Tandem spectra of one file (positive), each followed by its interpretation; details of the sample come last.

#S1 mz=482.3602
intense, 50-100%: 104.107 [C5H14NO+]. moderate, 15-50%: 341.304. faint, 0-15%: 482.359 [precursor] / 184.073 / 86.096 [C5H12N+] / 89.059 / 125.000 [C2H6O4P+] / 60.081 [C3H10N+] / 69.052 / 133.086.
Assignment: Lipid LPC O-16:0 (C24H52NO6P, [M+H]+), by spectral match. Collision energy 27.5.

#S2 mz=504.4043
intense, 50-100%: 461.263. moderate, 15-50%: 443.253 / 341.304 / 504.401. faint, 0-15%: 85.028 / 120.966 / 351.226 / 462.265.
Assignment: No confident match or formula. Collision energy 27.5.

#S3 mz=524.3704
intense, 50-100%: 184.073 / 104.107 [C5H14NO+]. moderate, 15-50%: 86.096 [C5H12N+]. faint, 0-15%: 524.370 [precursor] / 506.359 [C26H53NO6P+] / 60.081 [C3H10N+] / 125.000 [C2H6O4P+].
Assignment: lysophosphatidylcholine; LPC 18:0; C26H54NO7P; [M+H]+. Collision energy 27.5.

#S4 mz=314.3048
intense, 50-100%: 296.294 [C19H38NO+]. moderate, 15-50%: 314.305 [precursor]. faint, 0-15%: 100.075 [C5H10NO+] / 297.297 / 86.060 [C4H8NO+].
Assignment: Ion C19H40NO2+, likely [M+H]+ of C19H39NO2; structure open. Estimated probability 0.90. Collision energy 27.5.

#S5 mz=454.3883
intense, 50-100%: 85.028 [C4H5O2+] / 454.388 [precursor]. moderate, 15-50%: 60.081 [C3H10N+]. faint, 0-15%: 301.210 / 107.967 / 413.265 / 69.064.
Assignment: The ion is C27H52NO4+. Likely class: Fatty Acyls. Estimated probability 1.00. Collision energy 27.5.

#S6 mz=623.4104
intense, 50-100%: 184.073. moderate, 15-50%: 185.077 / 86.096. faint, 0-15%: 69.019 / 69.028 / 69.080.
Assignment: No confident match or formula. Collision energy 27.5.

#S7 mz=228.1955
intense, 50-100%: 95.085 [C7H11+] / 175.148 [C13H19+] / 109.101 [C8H13+]. moderate, 15-50%: 81.070 [C6H9+] / 83.085 [C6H11+] / 97.101 [C7H13+] / 67.054 [C5H7+] / 133.101 [C10H13+] / 193.158 [C13H21O+] / 119.085 [C9H11+] / 69.070 [C5H9+] / 55.054 [C4H7+] / 147.116 [C11H15+] / 151.148 [C11H19+].
Assignment: The ion is C13H26NO2+. Likely class: Fatty Acyls. Estimated probability 1.00. Collision energy 27.5.

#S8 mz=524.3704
intense, 50-100%: 184.073 / 104.107 [C5H14NO+]. moderate, 15-50%: 86.096 [C5H12N+]. faint, 0-15%: 524.370 [precursor] / 506.360 [C26H53NO6P+] / 60.081 [C3H10N+] / 125.000 [C2H6O4P+].
Assignment: [M+H]+ of LPC 18:0, C26H54NO7P (rule-based lipid annotation). Collision energy 27.5.

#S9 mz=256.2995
intense, 50-100%: 256.299 [precursor]. faint, 0-15%: 57.070 [C4H9+] / 71.085 [C5H11+] / 85.101 [C6H13+].
Assignment: The ion is C17H38N+. Likely class: Organonitrogen compounds. Estimated probability 1.00. Collision energy 27.5.

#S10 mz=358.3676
intense, 50-100%: 358.367 [precursor]. faint, 0-15%: 340.356 [C22H46NO+] / 88.076 / 106.086 / 70.065 / 102.091 / 57.070 [C4H9+] / 69.042 / 89.059 / 71.085 [C5H11+].
Assignment: The ion is C22H48NO2+. Estimated probability 1.00. Collision energy 27.5.

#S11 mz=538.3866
intense, 50-100%: 184.073 / 104.107 [C5H14NO+]. moderate, 15-50%: 299.060 / 69.068 / 69.099 / 301.059.
Assignment: LPC 19:0, C27H56NO7P, [M+H]+; lysophosphatidylcholine by its class-specific fragments. Collision energy 27.5.

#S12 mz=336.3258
intense, 50-100%: 319.299 [C22H39O+] / 95.085 [C7H11+] / 81.070 [C6H9+] / 69.070 [C5H9+] / 83.085 [C6H11+] / 109.101 [C8H13+]. moderate, 15-50%: 301.289 [C22H37+] / 97.101 [C7H13+] / 336.326 [precursor] / 123.116 [C9H15+] / 67.054 [C5H7+].
Assignment: The ion is C22H42NO+. Estimated probability 0.99. Collision energy 27.5.

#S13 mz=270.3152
intense, 50-100%: 270.315 [precursor]. moderate, 15-50%: 57.070 [C4H9+] / 71.085 [C5H11+]. faint, 0-15%: 85.101 [C6H13+].
Assignment: The ion is C18H40N+. Likely class: Organonitrogen compounds. Estimated probability 1.00. Collision energy 27.5.

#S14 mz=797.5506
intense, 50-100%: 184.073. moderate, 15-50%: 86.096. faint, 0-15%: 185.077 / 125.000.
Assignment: Unknown. Collision energy 27.5.

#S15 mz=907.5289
intense, 50-100%: 283.018 [C6H13NaO9P+]. faint, 0-15%: 203.052 [C6H12NaO6+] / 265.007 [C6H11NaO8P+] / 95.085 [C7H11+] / 647.495 / 81.070 [C6H9+] / 91.054 [C7H7+] / 93.070 [C7H9+].
Assignment: Ion C47H81NaO13P+, likely [M+Na]+ of C47H81O13P; structure open. Estimated probability 0.95. Collision energy 27.5.

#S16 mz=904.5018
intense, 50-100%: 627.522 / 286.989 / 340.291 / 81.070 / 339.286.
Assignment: No confident match or formula. Collision energy 27.5.

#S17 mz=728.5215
intense, 50-100%: 184.073. faint, 0-15%: 86.096 [C5H12N+] / 125.000 [C2H6O4P+].
Assignment: Level 3: PC 32:3 | C40H74NO8P | [M+H]+. Collision energy 27.5.

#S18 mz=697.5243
intense, 50-100%: 262.253 [C18H32N+] / 86.096 [C5H12N+] / 514.458 [C32H61NNaO2+]. moderate, 15-50%: 146.982 [C2H5NaO4P+] / 638.450 [C34H66NNaO6P+].
Assignment: Lipid SM 32:1;O2 (C37H75N2O6P, [M+Na]+); chains and positions are not fixed. Estimated probability 0.99. Collision energy 27.5.

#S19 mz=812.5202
intense, 50-100%: 184.073 / 91.054 [C7H7+] / 67.054 [C5H7+] / 81.070 [C6H9+] / 95.085 [C7H11+] / 105.070 [C8H9+] / 93.070 [C7H9+] / 79.054 [C6H7+]. moderate, 15-50%: 119.085 [C9H11+] / 131.085 [C10H11+] / 133.101 [C10H13+] / 109.101 [C8H13+] / 117.070 [C9H9+] / 385.274 [C25H37O3+].
Assignment: Level 4: C47H75NO8P+. Collision energy 27.5.

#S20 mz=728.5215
intense, 50-100%: 184.073. faint, 0-15%: 86.096 [C5H12N+] / 125.000 [C2H6O4P+] / 60.081.
Assignment: [M+H]+ of PC 32:3, C40H74NO8P (rule-based lipid annotation). Collision energy 27.5.

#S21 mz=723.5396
intense, 50-100%: 86.096 [C5H12N+] / 146.981 [C2H5NaO4P+] / 540.474 [C34H63NNaO2+]. moderate, 15-50%: 184.073 / 148.997 / 71.073. faint, 0-15%: 551.498 / 81.070 [C6H9+].
Assignment: Ion C39H77N2NaO6P+, likely [M+Na]+ of C39H77N2O6P; structure open. Estimated probability 0.93. Collision energy 27.5.

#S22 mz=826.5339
intense, 50-100%: 184.073. moderate, 15-50%: 86.096 [C5H12N+]. faint, 0-15%: 146.982 [C2H5NaO4P+] / 125.000 / 185.076 / 60.081.
Assignment: The ion is C46H78NNaO8P+. Likely class: Glycerophospholipids. Another ion of the same compound would help confirm this. Estimated probability 0.97. Collision energy 27.5.

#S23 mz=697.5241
intense, 50-100%: 86.096 [C5H12N+] / 262.252 [C18H32N+] / 514.458 [C32H61NNaO2+] / 146.981 [C2H5NaO4P+]. moderate, 15-50%: 638.448.
Assignment: Lipid SM 32:1;O2 (C37H75N2O6P, [M+Na]+); chains and positions are not fixed. Estimated probability 0.99. Collision energy 27.5.

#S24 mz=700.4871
intense, 50-100%: 184.073. faint, 0-15%: 86.096 [C5H12N+] / 125.000 [C2H6O4P+].
Assignment: [M+H]+ of PC 30:3, C38H70NO8P (rule-based lipid annotation). Collision energy 27.5.

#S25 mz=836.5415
intense, 50-100%: 651.531 / 91.054 [C7H7+] / 95.085 [C7H11+] / 81.070 [C6H9+] / 67.054 [C5H7+] / 93.070 [C7H9+] / 71.085 [C5H11+] / 79.054 [C6H7+]. moderate, 15-50%: 131.085 [C10H11+] / 105.070 [C8H9+] / 85.101 [C6H13+] / 341.304 [C21H41O3+] / 119.085 [C9H11+] / 117.070 [C9H9+].
Assignment: Level 3: PS 40:6 | C46H78NO10P | [M+H]+. Collision energy 27.5.

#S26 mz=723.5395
intense, 50-100%: 86.096 [C5H12N+] / 146.981 [C2H5NaO4P+] / 540.475 [C34H63NNaO2+]. moderate, 15-50%: 184.073. faint, 0-15%: 664.462 / 71.073.
Assignment: Ion C39H77N2NaO6P+, likely [M+Na]+ of C39H77N2O6P; structure open. Estimated probability 0.97. Collision energy 27.5.

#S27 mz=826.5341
intense, 50-100%: 184.073. moderate, 15-50%: 86.096 [C5H12N+]. faint, 0-15%: 146.981 [C2H5NaO4P+] / 124.999 / 60.081 / 185.077.
Assignment: The ion is C46H78NNaO8P+. Likely class: Glycerophospholipids. Another ion of the same compound would help confirm this. Estimated probability 0.97. Collision energy 27.5.

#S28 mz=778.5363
intense, 50-100%: 184.073. faint, 0-15%: 86.096 [C5H12N+] / 125.000 [C2H6O4P+].
Assignment: phosphatidylcholine; PC 36:6; C44H76NO8P; [M+H]+. Collision energy 27.5.

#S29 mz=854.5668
intense, 50-100%: 184.073. moderate, 15-50%: 86.096 [C5H12N+]. faint, 0-15%: 125.000 [C2H6O4P+] / 60.081.
Assignment: Lipid: PC 42:10 (C50H80NO8P, [M+H]+). Collision energy 27.5.

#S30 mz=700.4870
intense, 50-100%: 184.073. faint, 0-15%: 86.096 [C5H12N+] / 146.982 / 125.000 [C2H6O4P+].
Assignment: Ion C38H71NO8P+, likely [M+H]+ of C38H70NO8P; structure open. Likely class: Glycerophospholipids. Estimated probability 0.99. Collision energy 27.5.

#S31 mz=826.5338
intense, 50-100%: 184.073. moderate, 15-50%: 86.096 [C5H12N+]. faint, 0-15%: 146.982 [C2H5NaO4P+] / 125.000 / 185.077 / 60.081.
Assignment: The ion is C46H78NNaO8P+. Likely class: Glycerophospholipids. Another ion of the same compound would help confirm this. Estimated probability 0.98. Collision energy 27.5.

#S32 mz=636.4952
intense, 50-100%: 184.073. faint, 0-15%: 86.096 [C5H12N+] / 68.989 / 124.999 [C2H6O4P+].
Assignment: Ion C34H71NO7P+, likely [M+H]+ of C34H70NO7P; structure open. Likely class: Glycerophospholipids. Estimated probability 1.00. Collision energy 27.5.

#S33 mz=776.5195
intense, 50-100%: 184.073. moderate, 15-50%: 86.096 [C5H12N+]. faint, 0-15%: 146.982 [C2H5NaO4P+] / 185.077 / 125.000 / 593.451.
Assignment: The ion is C42H76NNaO8P+. Estimated probability 0.99. Collision energy 27.5.
